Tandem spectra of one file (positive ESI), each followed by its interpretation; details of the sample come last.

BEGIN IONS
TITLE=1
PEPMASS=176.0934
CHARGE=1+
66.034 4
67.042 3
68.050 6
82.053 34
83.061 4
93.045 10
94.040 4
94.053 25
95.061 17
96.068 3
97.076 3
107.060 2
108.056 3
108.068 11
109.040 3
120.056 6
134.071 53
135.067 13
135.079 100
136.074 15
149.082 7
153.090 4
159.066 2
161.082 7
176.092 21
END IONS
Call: The ion is C8H10N5+. (p = 0.99). Eluted at 7.9 min.
Fragment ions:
176.092 = C8H10N5+ precursor
149.082 = C7H9N4+ (HCN lost)
135.067 = C6H7N4+ (C2H3N lost)
134.071 = C7H8N3+ (CH2N2 lost)
120.056 = C6H6N3+ (C2H4N2 lost)
95.061 = C5H7N2+ (C3H3N3 lost)
94.040 = C4H4N3+ (C4H6N2 lost)
93.045 = C5H5N2+ (C3H5N3 lost)
68.050 = C4H6N+ (C4H4N4 lost)
66.034 = C4H4N+ (C4H6N4 lost)

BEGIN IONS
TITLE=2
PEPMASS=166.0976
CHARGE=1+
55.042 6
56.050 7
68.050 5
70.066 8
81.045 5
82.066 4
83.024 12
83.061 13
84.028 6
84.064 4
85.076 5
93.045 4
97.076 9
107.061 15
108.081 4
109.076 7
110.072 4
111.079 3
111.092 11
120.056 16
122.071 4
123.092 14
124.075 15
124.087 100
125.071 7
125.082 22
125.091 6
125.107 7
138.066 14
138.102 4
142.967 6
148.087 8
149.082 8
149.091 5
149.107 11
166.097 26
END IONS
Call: Ion C8H12N3O+, likely [M+H]+ of C8H11N3O; structure open. (p = 0.92). Eluted at 8.2 min.
Fragment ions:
166.097 = C8H12N3O+ precursor
148.087 = C8H10N3+ (H2O lost)
138.066 = C6H8N3O+ (C2H4 lost)
125.071 = C6H9N2O+ (C2H3N lost)
124.087 = C6H10N3+ (C2H2O lost)
124.075 = C7H10NO+ (CH2N2 lost)
123.092 = C7H11N2+ (HNCO lost)
122.071 = C6H8N3+ (C2H4O lost)
120.056 = C6H6N3+ (C2H6O lost)
111.092 = C6H11N2+ (C2HNO lost)
109.076 = C6H9N2+ (C2H3NO lost)
107.061 = C6H7N2+ (C2H5NO lost)
97.076 = C5H9N2+ (C3H3NO lost)
85.076 = C4H9N2+ (C4H3NO lost)
83.061 = C4H7N2+ (C4H5NO lost)
83.024 = C3H3N2O+ (C5H9N lost)
81.045 = C4H5N2+ (C4H7NO lost)
70.066 = C4H8N+ (C4H4N2O lost)
68.050 = C4H6N+ (C4H6N2O lost)
56.050 = C3H6N+ (C5H6N2O lost)

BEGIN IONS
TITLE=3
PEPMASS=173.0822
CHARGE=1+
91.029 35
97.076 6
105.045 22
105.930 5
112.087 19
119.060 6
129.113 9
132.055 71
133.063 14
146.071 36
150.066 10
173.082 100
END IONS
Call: The ion is C9H9N4+. (p = 0.99). Eluted at 8.3 min.
Fragment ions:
173.082 = C9H9N4+ precursor
146.071 = C8H8N3+ (HCN lost)
132.055 = C7H6N3+ (C2H3N lost)
119.060 = C7H7N2+ (C2H2N2 lost)
105.045 = C6H5N2+ (C3H4N2 lost)
91.029 = C5H3N2+ (C4H6N2 lost)

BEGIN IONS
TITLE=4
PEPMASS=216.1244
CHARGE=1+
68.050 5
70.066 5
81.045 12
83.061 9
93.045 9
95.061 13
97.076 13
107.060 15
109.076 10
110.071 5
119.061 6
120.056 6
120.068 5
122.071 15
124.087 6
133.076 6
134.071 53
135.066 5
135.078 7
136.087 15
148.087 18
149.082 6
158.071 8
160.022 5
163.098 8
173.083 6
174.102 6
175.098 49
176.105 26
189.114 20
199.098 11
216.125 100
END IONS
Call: The ion is C11H14N5+. (p = 1.00). Eluted at 8.4 min.
Fragment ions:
216.125 = C11H14N5+ precursor
199.098 = C11H11N4+ (NH3 lost)
189.114 = C10H13N4+ (HCN lost)
175.098 = C9H11N4+ (C2H3N lost)
174.102 = C10H12N3+ (CH2N2 lost)
173.083 = C9H9N4+ (C2H5N lost)
163.098 = C8H11N4+ (C3H3N lost)
158.071 = C9H8N3+ (C2H6N2 lost)
149.082 = C7H9N4+ (C4H5N lost)
148.087 = C8H10N3+ (C3H4N2 lost)
136.087 = C7H10N3+ (C4H4N2 lost)
135.066 = C6H7N4+ (C5H7N lost)
134.071 = C7H8N3+ (C4H6N2 lost)
133.076 = C8H9N2+ (C3H5N3 lost)
124.087 = C6H10N3+ (C5H4N2 lost)
122.071 = C6H8N3+ (C5H6N2 lost)
120.056 = C6H6N3+ (C5H8N2 lost)
119.061 = C7H7N2+ (C4H7N3 lost)
110.071 = C5H8N3+ (C6H6N2 lost)
109.076 = C6H9N2+ (C5H5N3 lost)
107.060 = C6H7N2+ (C5H7N3 lost)
97.076 = C5H9N2+ (C6H5N3 lost)
95.061 = C5H7N2+ (C6H7N3 lost)
93.045 = C5H5N2+ (C6H9N3 lost)
83.061 = C4H7N2+ (C7H7N3 lost)
81.045 = C4H5N2+ (C7H9N3 lost)
70.066 = C4H8N+ (C7H6N4 lost)
68.050 = C4H6N+ (C7H8N4 lost)

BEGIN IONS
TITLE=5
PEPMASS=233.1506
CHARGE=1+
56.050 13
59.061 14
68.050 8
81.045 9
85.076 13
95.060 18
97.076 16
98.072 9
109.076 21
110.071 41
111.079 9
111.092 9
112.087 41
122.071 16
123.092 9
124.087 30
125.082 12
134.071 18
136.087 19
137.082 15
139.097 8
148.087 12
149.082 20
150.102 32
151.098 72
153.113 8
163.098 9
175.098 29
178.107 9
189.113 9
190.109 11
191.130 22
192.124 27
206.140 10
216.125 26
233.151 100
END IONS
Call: The ion is C11H17N6+. This ion alone may not settle the call. (p = 0.98). Eluted at 8.4 min.
Fragment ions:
233.151 = C11H17N6+ precursor
216.125 = C11H14N5+ (NH3 lost)
206.140 = C10H16N5+ (HCN lost)
192.124 = C9H14N5+ (C2H3N lost)
191.130 = C10H15N4+ (CH2N2 lost)
190.109 = C9H12N5+ (C2H5N lost)
189.113 = C10H13N4+ (CH4N2 lost)
178.107 = C8H12N5+ (C3H5N lost)
175.098 = C9H11N4+ (C2H6N2 lost)
163.098 = C8H11N4+ (C3H6N2 lost)
153.113 = C7H13N4+ (C4H4N2 lost)
151.098 = C7H11N4+ (C4H6N2 lost)
150.102 = C8H12N3+ (C3H5N3 lost)
149.082 = C7H9N4+ (C4H8N2 lost)
148.087 = C8H10N3+ (C3H7N3 lost)
139.097 = C6H11N4+ (C5H6N2 lost)
137.082 = C6H9N4+ (C5H8N2 lost)
136.087 = C7H10N3+ (C4H7N3 lost)
134.071 = C7H8N3+ (C4H9N3 lost)
125.082 = C5H9N4+ (C6H8N2 lost)
124.087 = C6H10N3+ (C5H7N3 lost)
123.092 = C7H11N2+ (C4H6N4 lost)
122.071 = C6H8N3+ (C5H9N3 lost)
112.087 = C5H10N3+ (C6H7N3 lost)
111.092 = C6H11N2+ (C5H6N4 lost)
110.071 = C5H8N3+ (C6H9N3 lost)
109.076 = C6H9N2+ (C5H8N4 lost)
98.072 = C4H8N3+ (C7H9N3 lost)
97.076 = C5H9N2+ (C6H8N4 lost)
95.060 = C5H7N2+ (C6H10N4 lost)
85.076 = C4H9N2+ (C7H8N4 lost)
81.045 = C4H5N2+ (C7H12N4 lost)
68.050 = C4H6N+ (C7H11N5 lost)
59.061 = C2H7N2+ (C9H10N4 lost)
56.050 = C3H6N+ (C8H11N5 lost)

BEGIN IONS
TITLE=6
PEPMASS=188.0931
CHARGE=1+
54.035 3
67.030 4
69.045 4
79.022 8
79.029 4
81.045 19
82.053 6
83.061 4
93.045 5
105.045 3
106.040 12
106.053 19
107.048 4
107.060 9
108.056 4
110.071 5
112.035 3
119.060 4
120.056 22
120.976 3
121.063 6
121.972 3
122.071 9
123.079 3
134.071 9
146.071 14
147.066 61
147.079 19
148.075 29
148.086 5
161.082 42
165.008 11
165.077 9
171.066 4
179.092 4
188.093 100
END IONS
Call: The ion is C9H10N5+. (p = 0.98). Eluted at 8.4 min.
Fragment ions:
188.093 = C9H10N5+ precursor
171.066 = C9H7N4+ (NH3 lost)
161.082 = C8H9N4+ (HCN lost)
148.086 = C8H10N3+ (CN2 lost)
147.066 = C7H7N4+ (C2H3N lost)
146.071 = C8H8N3+ (CH2N2 lost)
134.071 = C7H8N3+ (C2H2N2 lost)
122.071 = C6H8N3+ (C3H2N2 lost)
120.056 = C6H6N3+ (C3H4N2 lost)
119.060 = C7H7N2+ (C2H3N3 lost)
110.071 = C5H8N3+ (C4H2N2 lost)
107.060 = C6H7N2+ (C3H3N3 lost)
106.040 = C5H4N3+ (C4H6N2 lost)
105.045 = C6H5N2+ (C3H5N3 lost)
93.045 = C5H5N2+ (C4H5N3 lost)
83.061 = C4H7N2+ (C5H3N3 lost)
81.045 = C4H5N2+ (C5H5N3 lost)
79.029 = C4H3N2+ (C5H7N3 lost)
69.045 = C3H5N2+ (C6H5N3 lost)
67.030 = C3H3N2+ (C6H7N3 lost)
54.035 = C3H4N+ (C6H6N4 lost)

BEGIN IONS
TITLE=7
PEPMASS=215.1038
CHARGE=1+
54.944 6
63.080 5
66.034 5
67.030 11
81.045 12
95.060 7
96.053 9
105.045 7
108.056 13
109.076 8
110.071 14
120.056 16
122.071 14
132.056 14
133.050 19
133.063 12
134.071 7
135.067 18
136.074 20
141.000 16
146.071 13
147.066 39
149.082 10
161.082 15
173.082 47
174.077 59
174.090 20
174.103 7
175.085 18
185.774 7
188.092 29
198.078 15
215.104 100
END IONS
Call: The ion is C10H11N6+. (p = 0.99). Eluted at 8.4 min.
Fragment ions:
215.104 = C10H11N6+ precursor
198.078 = C10H8N5+ (NH3 lost)
188.092 = C9H10N5+ (HCN lost)
174.077 = C8H8N5+ (C2H3N lost)
173.082 = C9H9N4+ (CH2N2 lost)
161.082 = C8H9N4+ (C2H2N2 lost)
149.082 = C7H9N4+ (C3H2N2 lost)
147.066 = C7H7N4+ (C3H4N2 lost)
146.071 = C8H8N3+ (C2H3N3 lost)
135.067 = C6H7N4+ (C4H4N2 lost)
134.071 = C7H8N3+ (C3H3N3 lost)
133.050 = C6H5N4+ (C4H6N2 lost)
132.056 = C7H6N3+ (C3H5N3 lost)
122.071 = C6H8N3+ (C4H3N3 lost)
120.056 = C6H6N3+ (C4H5N3 lost)
110.071 = C5H8N3+ (C5H3N3 lost)
109.076 = C6H9N2+ (C4H2N4 lost)
108.056 = C5H6N3+ (C5H5N3 lost)
105.045 = C6H5N2+ (C4H6N4 lost)
95.060 = C5H7N2+ (C5H4N4 lost)
81.045 = C4H5N2+ (C6H6N4 lost)
67.030 = C3H3N2+ (C7H8N4 lost)
66.034 = C4H4N+ (C6H7N5 lost)

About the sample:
Acquired on: LTQ Orbitrap
Preparation in this study: Purified compounds analysed on an LTQ Orbitrap in positive mode.
Run type: standard
Material: purified plant natural compounds
Method: LTQ Orbitrap, positive mode
Study: MSMS-Chooser-[PF077-STDS-01]
